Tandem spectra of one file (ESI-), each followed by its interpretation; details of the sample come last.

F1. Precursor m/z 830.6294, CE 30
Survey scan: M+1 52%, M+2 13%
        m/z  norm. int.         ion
   281.2487        1000 C18H33O2-
   756.5938         234 C43H83NO7P- loss of C3H6O2
    59.0138         111   C2H3O2-
   492.3448          44 C25H51NO6P-
Interpretation: Likely formula C44H86NO7P ([M+CH3COO]-, ion C46H89NO9P-). Likely class: Glycerophospholipids. (p = 0.96). Eluted at 837 s.

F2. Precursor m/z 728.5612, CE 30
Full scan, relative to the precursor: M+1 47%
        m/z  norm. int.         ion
   281.2488        1000 C18H33O2-
   728.5605         174 precursor
   464.3122          47 C23H47NO6P-
Interpretation: Likely formula C41H80NO7P ([M-H]-, ion C41H79NO7P-). Likely class: Glycerophospholipids. (p = 0.99). Eluted at 843 s.

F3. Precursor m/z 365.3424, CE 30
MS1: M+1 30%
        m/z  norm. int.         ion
   365.3427        1000 precursor
   283.2647          34 C18H35O2- loss of C6H10
    97.0316          12
Interpretation: Ion formula C24H45O2-; adduct and structure open. (p = 0.99). Eluted at 825 s.

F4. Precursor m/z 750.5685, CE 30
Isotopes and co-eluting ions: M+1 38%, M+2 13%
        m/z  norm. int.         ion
   227.2019        1000 C14H27O2-
   676.5304         264 C37H75NO7P- loss of C3H6O2
    59.0138         137   C2H3O2-
   255.2330         134 C16H31O2-
   466.3306          41 C23H49NO6P-
Interpretation: Likely formula C38H78NO7P ([M+CH3COO]-, ion C40H81NO9P-). (p = 0.98). Eluted at 803 s.

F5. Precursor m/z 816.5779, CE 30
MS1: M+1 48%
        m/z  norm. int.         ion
   253.2174        1000 C16H29O2-
   283.2644         838 C18H35O2-
   152.9959         767  C3H6O5P-
   281.2489         755 C18H33O2-
   279.2331         476 C18H31O2-
    78.9591         437      O3P-
   729.5472         392
   742.5349         332 C41H77NO8P- loss of C3H6O2
   309.2792         300 C20H37O2-
   339.3266         283 C22H43O2-
   311.2956         269 C20H39O2-
    59.0137         238   C2H3O2-
   255.2323         224 C16H31O2-
   419.2567         206
Interpretation: Likely formula C44H84NO10P ([M-H]-, ion C44H83NO10P-). Likely class: Glycerophospholipids. (p = 0.94). Eluted at 819 s.

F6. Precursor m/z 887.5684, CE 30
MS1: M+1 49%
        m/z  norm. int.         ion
   887.5690        1000 precursor
   283.2644         597 C18H35O2-
   305.2489         529 C20H33O2-
   241.0121         412 C6H10O8P-
    78.9591         185      O3P-
   152.9957         166  C3H6O5P-
   419.2574         118
   581.3091          79 C27H50O11P-
    97.0293          79   C5H5O2-
   223.0010          78  C6H8O7P-
   281.2488          45 C18H33O2-
   307.2648          45 C20H35O2-
    96.9696          42    H2O4P-
   259.0224          39 C6H12O9P-
Interpretation: phosphatidylinositol; PI 18:0_20:3; C47H85O13P; [M-H]-. Chain lengths come from the fragments; sn-positions and double-bond positions are open. Eluted at 802 s.

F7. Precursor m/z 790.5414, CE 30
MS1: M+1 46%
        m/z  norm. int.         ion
   283.2667        1000
   327.2330         772
   790.5429         191 precursor
   283.2428         171   C21H31-
   281.2486         157 C18H33O2-
   140.0119         149 C2H7NO4P-
   253.2172         119 C16H29O2-
    97.0281         109
    59.0137          98   C2H3O2-
   196.0385          98 C5H11NO5P-
    78.9591          89      O3P-
   255.2327          72 C16H31O2-
   480.3087          71
   229.1961          56   C17H25-
Interpretation: PE 18:0_22:6, C45H78NO8P, [M-H]-; phosphatidylethanolamine by its class-specific fragments. Chain lengths come from the fragments; sn-positions and double-bond positions are open. Eluted at 835 s.

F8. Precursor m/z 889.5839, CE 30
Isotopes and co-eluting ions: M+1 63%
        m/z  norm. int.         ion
   889.5837        1000 precursor
   307.2645         712 C20H35O2-
   283.2644         585 C18H35O2-
   241.0121         461 C6H10O8P-
    78.9591         222      O3P-
   152.9960         158  C3H6O5P-
   419.2573         116
   223.0017          93  C6H8O7P-
   309.2793          78 C20H37O2-
   581.3092          77 C27H50O11P-
    97.0297          72   C5H5O2-
   281.2489          59 C18H33O2-
   297.0393          57
    96.9698          48    H2O4P-
Interpretation: phosphatidylinositol; PI 18:0_20:2; C47H87O13P; [M-H]-. Eluted at 812 s.

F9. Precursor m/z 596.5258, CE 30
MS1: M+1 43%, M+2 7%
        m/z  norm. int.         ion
    59.0137        1000   C2H3O2-
   536.5048         889 C34H66NO3- loss of C2H4O2
   280.2646         731 C18H34NO-
   237.2228         442  C16H29O-
   254.2498         161 C16H32NO-
   255.2343         160 C16H31O2-
   263.2381         140  C18H31O-
    97.0305         129   C5H5O2-
   296.2602         105 C18H34NO2-
   262.2552          66  C18H32N-
   192.8503          66
   443.7289          64
    63.0733          58
   108.9394          56
Interpretation: Ion formula C36H70NO5-; adduct and structure open. Likely class: Sphingolipids. (p = 1.00). Eluted at 818 s.

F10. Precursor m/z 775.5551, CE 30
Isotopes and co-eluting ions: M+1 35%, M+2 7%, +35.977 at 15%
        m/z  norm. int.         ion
   281.2487        1000 C18H33O2-
   283.2644         410 C18H35O2-
   775.5512         297 precursor
    78.9591         109      O3P-
   701.5630         108
   152.9958          86  C3H6O5P-
    97.0320          66
   168.0434          53
Interpretation: Level 3: PG 18:0_18:1 | C42H81O10P | [M-H]-. Eluted at 803 s.

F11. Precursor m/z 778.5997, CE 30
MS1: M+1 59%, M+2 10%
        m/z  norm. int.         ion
   255.2332        1000 C16H31O2-
   704.5618         310 C39H79NO7P- loss of C3H6O2
    59.0138         146   C2H3O2-
   227.2019         121 C14H27O2-
   466.3324          43 C23H49NO6P-
Interpretation: Ion formula C42H85NO9P-; adduct and structure open. Likely class: Glycerophospholipids. (p = 1.00). Eluted at 829 s.

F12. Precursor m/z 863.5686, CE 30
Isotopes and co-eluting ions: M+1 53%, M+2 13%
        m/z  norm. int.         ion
   863.5688        1000 precursor
   283.2644         848 C18H35O2-
   281.2487         826 C18H33O2-
   241.0120         492 C6H10O8P-
    78.9591         262      O3P-
   152.9959         229  C3H6O5P-
   419.2562         137 C21H40O6P-
   223.0018         119  C6H8O7P-
    97.0294          84   C5H5O2-
    96.9698          65    H2O4P-
   581.3105          64 C27H50O11P-
    95.9568          50
   297.0378          50 C9H14O9P-
Interpretation: Level 3: PI 18:0_18:1 | C45H85O13P | [M-H]-. Eluted at 797 s.

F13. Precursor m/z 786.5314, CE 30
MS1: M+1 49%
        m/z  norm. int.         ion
   283.2643        1000 C18H35O2-
   152.9960         802  C3H6O5P-
   281.2484         765 C18H33O2-
   699.4995         550 C39H72O8P- loss of C3H5NO2
    78.9591         433      O3P-
   279.2333         328 C18H31O2-
    97.0307         263   C5H5O2-
   419.2564         184
   437.2663         118 C21H42O7P-
   786.5293         114 precursor
   417.2426         113
   255.2332          82 C16H31O2-
    96.9698          80    H2O4P-
   415.2216          64
Interpretation: Lipid: PS 36:2 (C42H78NO10P, [M-H]-). Eluted at 792 s.

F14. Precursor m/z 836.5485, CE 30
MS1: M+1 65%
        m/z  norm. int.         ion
   283.2644        1000 C18H35O2-
   152.9959         453  C3H6O5P-
   419.2570         258
    78.9591         254      O3P-
   749.5158         237
   329.2487         189 C22H33O2-
   437.2679          83
   836.5513          77 precursor
    97.0288          68   C5H5O2-
    96.9698          42    H2O4P-
   465.2396          42 C25H38O6P-
Interpretation: Level 3: PS 18:0_22:5 | C46H80NO10P | [M-H]-. Eluted at 796 s.

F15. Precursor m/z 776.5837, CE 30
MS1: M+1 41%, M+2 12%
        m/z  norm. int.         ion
   253.2174        1000 C16H29O2-
   702.5460         318 C39H77NO7P- loss of C3H6O2
    59.0137         126   C2H3O2-
   227.2021          80 C14H27O2-
   281.2492          61 C18H33O2-
   255.2336          40 C16H31O2-
Interpretation: Likely formula C40H80NO7P ([M+CH3COO]-, ion C42H83NO9P-). (p = 0.99). Eluted at 821 s.

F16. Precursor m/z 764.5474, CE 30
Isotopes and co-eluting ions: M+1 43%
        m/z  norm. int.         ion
   255.2332        1000 C16H31O2-
   227.2019         783 C14H27O2-
   690.5052         323 C37H73NO8P- loss of C3H6O2
    59.0137         183   C2H3O2-
    97.0319          83
    78.9592          71      O3P-
   168.0428          67 C4H11NO4P-
Interpretation: phosphatidylcholine; PC 14:0_16:0; C38H76NO8P; [M+CH3COO]-. Eluted at 806 s.

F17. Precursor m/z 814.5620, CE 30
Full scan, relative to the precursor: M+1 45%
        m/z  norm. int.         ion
   283.2644        1000 C18H35O2-
   152.9960         644  C3H6O5P-
    78.9590         441      O3P-
   727.5295         432 C41H76O8P- loss of C3H5NO2
   307.2640         316 C20H35O2-
   419.2560         310 C21H40O6P-
    97.0279         232
   309.2792         222 C20H37O2-
    61.9882         199
   281.2485         176 C18H33O2-
   814.5637         145 precursor
   437.2683         116
   202.1747          85
   289.2953          85
Interpretation: Level 3: PS 38:2 | C44H82NO10P | [M-H]-. Eluted at 816 s.

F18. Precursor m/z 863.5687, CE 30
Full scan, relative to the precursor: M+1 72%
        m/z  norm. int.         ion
   863.5682        1000 precursor
   283.2641         797 C18H35O2-
   281.2486         744 C18H33O2-
   241.0121         397 C6H10O8P-
   152.9959         245  C3H6O5P-
    78.9590         223      O3P-
    61.9883         167
   419.2563         144
   223.0029          86
    96.9696          73    H2O4P-
    97.0269          62
    95.9568          53
   581.3094          45 C27H50O11P-
    97.0336          44
Interpretation: Head-group and chain ions give phosphatidylinositol: PI 18:0_18:1, C45H85O13P, [M-H]-. Eluted at 808 s.

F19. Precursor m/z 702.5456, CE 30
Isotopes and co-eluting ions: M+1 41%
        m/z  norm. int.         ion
   281.2487        1000 C18H33O2-
   702.5463         194 precursor
   253.2177         158 C16H29O2-
   438.3011          59 C21H45NO6P-
   255.2329          56 C16H31O2-
Interpretation: Likely formula C39H78NO7P ([M-H]-, ion C39H77NO7P-). Likely class: Glycerophospholipids. (p = 1.00). Eluted at 850 s.

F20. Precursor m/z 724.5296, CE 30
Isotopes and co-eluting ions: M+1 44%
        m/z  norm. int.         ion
   303.2331        1000 C20H31O2-
   724.5305         221 precursor
   438.2982         132 C21H45NO6P-
   259.2429          74   C19H31-
    97.0281          55
   420.2886          53 C21H43NO5P-
Interpretation: Likely formula C41H76NO7P ([M-H]-, ion C41H75NO7P-). Likely class: Glycerophospholipids. (p = 0.98). Eluted at 835 s.

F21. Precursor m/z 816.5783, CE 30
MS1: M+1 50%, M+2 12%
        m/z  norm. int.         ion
   253.2175        1000 C16H29O2-
   281.2486         773 C18H33O2-
   742.5403         293 C41H77NO8P- loss of C3H6O2
    59.0137         146   C2H3O2-
   168.0430          43 C4H11NO4P-
Interpretation: Head-group and chain ions give phosphatidylcholine: PC 16:1_18:1, C42H80NO8P, [M+CH3COO]-. Eluted at 797 s.

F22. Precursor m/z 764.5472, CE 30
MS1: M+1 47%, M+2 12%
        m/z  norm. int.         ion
   227.2018        1000 C14H27O2-
   255.2331         985 C16H31O2-
   256.2365         690
   691.5125         589
   228.2051         546
    59.0137         340   C2H3O2-
    97.0279          75
    78.9594          55      O3P-
   168.0434          55 C4H11NO4P-
Interpretation: Level 3: PC 14:0_16:0 | C38H76NO8P | [M+CH3COO]-. Eluted at 795 s.

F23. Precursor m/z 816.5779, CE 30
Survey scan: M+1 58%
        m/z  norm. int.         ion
   283.2649        1000 C18H35O2-
   281.2485         955 C18H33O2-
   152.9959         932  C3H6O5P-
   253.2175         879 C16H29O2-
    78.9591         682      O3P-
   729.5471         597 C41H78O8P- loss of C3H5NO2
   309.2804         495 C20H37O2-
   339.3271         484 C22H43O2-
   279.2336         425 C18H31O2-
   267.2331         397 C17H31O2-
   742.5493         370
   311.2953         360 C20H39O2-
   419.2572         242
    59.0137         240   C2H3O2-
Interpretation: [M-H]- of PS 38:1, C44H84NO10P (rule-based lipid annotation). Eluted at 831 s.

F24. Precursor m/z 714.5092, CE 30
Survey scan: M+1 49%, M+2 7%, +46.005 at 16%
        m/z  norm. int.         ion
   253.2175        1000 C16H29O2-
   281.2487         772 C18H33O2-
   714.5097         134 precursor
   140.0116          49 C2H7NO4P-
    97.0284          41   C5H5O2-
Interpretation: phosphatidylethanolamine; PE 16:1_18:1; C39H74NO8P; [M-H]-. Eluted at 805 s.

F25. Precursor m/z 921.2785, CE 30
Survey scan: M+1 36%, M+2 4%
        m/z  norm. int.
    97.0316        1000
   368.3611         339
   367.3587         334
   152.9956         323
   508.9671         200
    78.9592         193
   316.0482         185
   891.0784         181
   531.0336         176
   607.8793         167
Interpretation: Not annotated. Eluted at 848 s.

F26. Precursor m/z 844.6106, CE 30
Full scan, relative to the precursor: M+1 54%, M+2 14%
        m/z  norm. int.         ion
   281.2486        1000 C18H33O2-
   770.5728         199 C43H81NO8P- loss of C3H6O2
   279.2333         107 C18H31O2-
   367.3582          89 C24H47O2-
    59.0137          82   C2H3O2-
   253.2175          76 C16H29O2-
   152.9959          72  C3H6O5P-
    78.9590          62      O3P-
   307.2641          58 C20H35O2-
   283.2645          52 C18H35O2-
   339.3270          47 C22H43O2-
   757.5795          45
Interpretation: Fragments are those of a phosphatidylcholine. Mass fits PC 18:1_18:1, C44H84NO8P, as [M+CH3COO]-. Eluted at 839 s.

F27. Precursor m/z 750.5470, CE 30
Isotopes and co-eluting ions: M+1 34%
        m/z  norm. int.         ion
   329.2487        1000 C22H33O2-
   303.2332         590 C20H31O2-
   301.2181         557 C20H29O2-
   750.5515         471 precursor
   227.2017         288 C14H27O2-
    78.9592         159      O3P-
    97.0290         136   C5H5O2-
   257.2274         134   C19H29-
   466.3352         111
   255.2328         107 C16H31O2-
   438.3015         102 C21H45NO6P-
    59.0136          99   C2H3O2-
   285.2591          97   C21H33-
   140.0116          81 C2H7NO4P-
Interpretation: Likely formula C43H78NO7P ([M-H]-, ion C43H77NO7P-). Likely class: Glycerophospholipids. (p = 1.00). Eluted at 842 s.

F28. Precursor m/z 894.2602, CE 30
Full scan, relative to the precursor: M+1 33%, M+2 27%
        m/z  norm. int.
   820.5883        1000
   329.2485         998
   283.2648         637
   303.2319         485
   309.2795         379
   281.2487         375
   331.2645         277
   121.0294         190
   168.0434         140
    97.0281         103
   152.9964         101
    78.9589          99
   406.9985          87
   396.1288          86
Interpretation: Unknown. Eluted at 835 s.

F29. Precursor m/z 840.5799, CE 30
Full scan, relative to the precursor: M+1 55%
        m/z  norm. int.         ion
   283.2644        1000 C18H35O2-
   303.2333         824 C20H31O2-
   152.9959         493  C3H6O5P-
   255.2330         486 C16H31O2-
   753.5437         381 C43H78O8P- loss of C3H5NO2
    78.9591         376      O3P-
   333.2807         251 C22H37O2-
   766.5385         229 C43H77NO8P- loss of C3H6O2
    97.0325         221
   419.2567         202
    59.0138         162   C2H3O2-
   840.5732          97 precursor
    97.0256          96
   437.2643          77
Interpretation: Likely formula C46H84NO10P ([M-H]-, ion C46H83NO10P-). Likely class: Glycerophospholipids. (p = 1.00). Eluted at 817 s.

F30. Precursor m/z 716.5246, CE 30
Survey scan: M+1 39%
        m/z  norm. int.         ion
   281.2486        1000 C18H33O2-
   253.2175         466 C16H29O2-
   255.2331         377 C16H31O2-
   716.5239         169 precursor
   283.2643         151 C18H35O2-
    97.0312          60
   140.0119          44 C2H7NO4P-
Interpretation: Level 3: PE 34:1 | C39H76NO8P | [M-H]-. Eluted at 837 s.

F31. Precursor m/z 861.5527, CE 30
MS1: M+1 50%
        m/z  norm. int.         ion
   281.2491        1000 C18H33O2-
   861.5509         941 precursor
   241.0123         497 C6H10O8P-
    78.9589         297      O3P-
   283.2647         229 C18H35O2-
   152.9958         227  C3H6O5P-
   279.2332         220 C18H31O2-
   417.2398         151 C21H38O6P-
   222.9999          83  C6H8O7P-
   591.4077          71
   827.0214          65
   389.8932          64
Interpretation: Head-group and chain ions give phosphatidylinositol: PI 18:1_18:1, C45H83O13P, [M-H]-. Eluted at 798 s.

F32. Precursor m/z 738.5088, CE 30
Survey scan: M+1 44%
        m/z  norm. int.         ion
   303.2331        1000 C20H31O2-
   255.2333         595 C16H31O2-
   738.5046         144 precursor
    97.0291          76   C5H5O2-
   259.2439          72   C19H31-
   140.0120          55 C2H7NO4P-
Interpretation: Head-group and chain ions give phosphatidylethanolamine: PE 16:0_20:4, C41H74NO8P, [M-H]-. Eluted at 818 s.

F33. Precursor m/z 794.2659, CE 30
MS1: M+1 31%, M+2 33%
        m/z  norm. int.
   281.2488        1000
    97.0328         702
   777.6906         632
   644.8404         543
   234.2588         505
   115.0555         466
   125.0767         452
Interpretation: Unknown. Eluted at 830 s.

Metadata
Organism or sample type: Mus musculus
Instrument: Thermo Q Exactive Plus Orbitrap
Study design: Mouse N2A cells lacking Piezo1 were transfected with an empty tdTomato vector (mock), TMEM120A or TMEM120B. Lipid profiles were compared to test whether TMEM120A changes cellular lipid content, which could explain its inhibition of PIEZO2 channels.
This injection: strain: N2A Piezo1 knockout cell line; time: 48 hours after transfection; method: negative ionization, reversed phase lipidomics; material: Neuro2A cells; chromatography: Reversed phase; Agilent InfinityLab Poroshell 120 EC-C18 (100 x 3mm,2.7um)
Project: Analysis of lipid profiles of N2A-Pz1-KO cells expressing tdTOMATO-vector (mock), TMEM120A, or TMEM120B
Repository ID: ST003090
